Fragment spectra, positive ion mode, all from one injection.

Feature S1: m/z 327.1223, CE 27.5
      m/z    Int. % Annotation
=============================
  98.9846        31
 137.0596       100 C8H9O2+
 175.0752        10 C11H11O2+
 206.0725        10
 234.0673        26 C16H10O2+•
 240.0781        10 C15H12O3+•
 249.0910        29 C17H13O2+
 262.0620        11 C17H10O3+•
 267.1012        11 C17H15O3+
 277.0857        81 C18H13O3+
 283.0963        28 C17H15O4+
 295.0959        14 C18H15O4+
 309.1113        18 C19H17O4+
 327.1230        32 precursor
Assignment: The ion is C19H19O5+.

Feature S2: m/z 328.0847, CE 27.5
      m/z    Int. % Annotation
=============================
  57.0343         2
  61.0292         4
  69.0343         8  C4H5O+
  81.0341         5  C5H5O+
  85.0290        26 C4H5O2+
  97.0289         9 C5H5O2+
  98.9846        16
 109.0289         3
 127.0393         5 C6H7O3+
 145.0497         4
 148.0214        83 C8H6NS+
 149.0250         2
 166.0321       100 C8H8NOS+
 167.0349         2
Assignment: Ion C14H18NO6S+, likely [M+H]+ of C14H17NO6S; structure open.
Chance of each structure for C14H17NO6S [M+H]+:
0.20 OCC1OC(OCc2nc3ccccc3s2)C(O)C(O)C1O (in silico)
0.80 not listed

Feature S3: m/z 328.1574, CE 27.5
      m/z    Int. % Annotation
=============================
  58.9958         3
  69.0342       100  C4H5O+
  76.0222        13 C2H6NS+
  98.9846        17
 109.0289         2
 109.1015         5  C8H13+
 113.0058         5 C5H5OS+
 122.0272         5 C3H8NO2S+
 139.1117        22 C9H15O+
 151.0753        10 C9H11O2+
 183.0474         9 C9H11O2S+
 207.1379        43 C13H19O2+
 239.1099         9 C13H19O2S+
 310.0342         3
Assignment: The ion is C16H26NO4S+.

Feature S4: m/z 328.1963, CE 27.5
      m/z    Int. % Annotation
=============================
  59.0500        44  C3H7O+
  69.0343        15  C4H5O+
  70.0659        15
  73.0655       100  C4H9O+
  85.0290        46 C4H5O2+
  97.0291        15 C5H5O2+
  98.9758        14
  98.9846        77
 116.9862        12
 120.0810        53
 131.1068        11 C7H15O2+
 148.0755        25
 149.1173        49 C7H17O3+
 166.0865        12 C9H12NO2+
Assignment: The ion is C13H30NO8+.

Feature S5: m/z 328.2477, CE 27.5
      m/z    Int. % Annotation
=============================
  55.0550        67   C4H7+
  67.0549        15   C5H7+
  69.0705        15   C5H9+
  79.0549        32   C6H7+
  81.0707        21   C6H9+
  83.0861        39  C6H11+
  97.1016        68  C7H13+
  98.9846        47
 105.0702        40   C8H9+
 107.0858        94  C8H11+
 125.0962        68 C8H13O+
 189.1119       100 C9H17O4+
 232.9640        13
 275.2005        60 C18H27O2+
Assignment: The ion is C18H34NO4+.

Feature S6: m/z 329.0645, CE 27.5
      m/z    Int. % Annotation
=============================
  98.9845        10
 121.0284         3 C7H5O2+
 137.0231         4 C7H5O3+
 149.0231         3 C8H5O3+
 167.0338         9 C8H7O4+
 177.0181         2 C9H5O4+
 195.0286         4 C9H7O5+
 245.0441         2 C13H9O5+
 283.0598        12 C16H11O5+
 286.0466         4 C15H10O6+•
 299.0545        10 C16H11O6+
 300.0623        15 C16H12O6+•
 311.0546         8 C17H11O6+
 329.0649       100 precursor
Assignment: Ion C17H13O7+, likely [M+H]+ of C17H12O7; structure open.

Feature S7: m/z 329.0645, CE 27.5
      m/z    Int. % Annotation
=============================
  98.9845         5
 121.0286         3 C7H5O2+
 137.0233         4 C7H5O3+
 149.0231         3 C8H5O3+
 161.0233         2 C9H5O3+
 167.0339         8 C8H7O4+
 195.0287         4 C9H7O5+
 245.0441         2 C13H9O5+
 283.0599        11 C16H11O5+
 286.0469         3 C15H10O6+•
 299.0547        10 C16H11O6+
 300.0625        14 C16H12O6+•
 311.0547         7 C17H11O6+
 329.0651       100 precursor
Assignment: Ion C17H13O7+, likely [M+H]+ of C17H12O7; structure open.

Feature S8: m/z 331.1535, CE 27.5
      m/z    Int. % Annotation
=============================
  91.0547        29   C7H7+
 119.0492        19  C8H7O+
 129.0699        16  C10H9+
 137.0596        80 C8H9O2+
 151.0752       100 C9H11O2+
 163.0752        21 C10H11O2+
 167.0854        20 C13H11+
 189.0908        36 C12H13O2+
 195.0803        28 C14H11O+
 227.1063        31 C15H15O2+
 253.1219        17 C17H17O2+
 255.1015        34 C16H15O3+
 285.1117        19 C17H17O4+
 287.1274        44 C17H19O4+
Assignment: The ion is C19H23O5+.

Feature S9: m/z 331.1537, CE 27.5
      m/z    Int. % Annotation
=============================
  91.0547        35   C7H7+
 119.0493        21  C8H7O+
 129.0700        18  C10H9+
 137.0596        92 C8H9O2+
 151.0753       100 C9H11O2+
 163.0753        24 C10H11O2+
 167.0854        19 C13H11+
 189.0910        32 C12H13O2+
 195.0803        28 C14H11O+
 227.1065        34 C15H15O2+
 253.1224        18 C17H17O2+
 255.1015        31 C16H15O3+
 285.1117        24 C17H17O4+
 287.1275        43 C17H19O4+
Assignment: The ion is C19H23O5+.

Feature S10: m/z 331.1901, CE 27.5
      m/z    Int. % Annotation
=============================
  56.9656        15
  79.0549        16   C6H7+
  81.0705        21   C6H9+
  91.0548        25   C7H7+
  93.0704        23   C7H9+
  98.9846        26
 105.0702        25   C8H9+
 107.0859        22  C8H11+
 133.0649        15  C9H9O+
 133.1012        24 C10H13+
 137.0961        23 C9H13O+
 165.0910       100 C10H13O2+
 237.1322        13
 331.1908        22 precursor
Assignment: Ion C20H27O4+, likely [M+H]+ of C20H26O4; structure open.

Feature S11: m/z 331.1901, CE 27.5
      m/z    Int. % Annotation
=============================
  56.9656        15
  79.0549        16   C6H7+
  81.0705        21   C6H9+
  91.0548        25   C7H7+
  93.0704        23   C7H9+
  98.9846        26
 105.0702        25   C8H9+
 107.0859        22  C8H11+
 133.0649        15  C9H9O+
 133.1012        24 C10H13+
 137.0961        23 C9H13O+
 165.0910       100 C10H13O2+
 237.1322        13
 331.1908        22 precursor
Assignment: Ion C20H27O4+, likely [M+H]+ of C20H26O4; structure open.

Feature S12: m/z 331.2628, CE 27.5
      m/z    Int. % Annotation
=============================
  79.0549         9   C6H7+
  81.0704        14   C6H9+
  83.0497         7  C5H7O+
  91.0547       100   C7H7+
  93.0702         6   C7H9+
  95.0860        10  C7H11+
  97.0652        90  C6H9O+
  98.9845        11
 107.0859         6  C8H11+
 109.0650        94  C7H9O+
 123.0805         9 C8H11O+
 198.1273         9
 313.2521         6 C22H33O+
 331.2627        55 precursor
Assignment: Ion C22H35O2+, likely [M+H]+ of C22H34O2; structure open. Class: Steroids and steroid derivatives.
Chance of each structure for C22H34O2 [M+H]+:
0.15 CC(CO)C1CCC2C3CCC4=CC(=O)CCC4(C)C3CCC12C
0.03 CC1CC2=CC(=O)CCC2(C)C2CCC3(C)C(CCCC3(C)O)C12
0.82 not listed
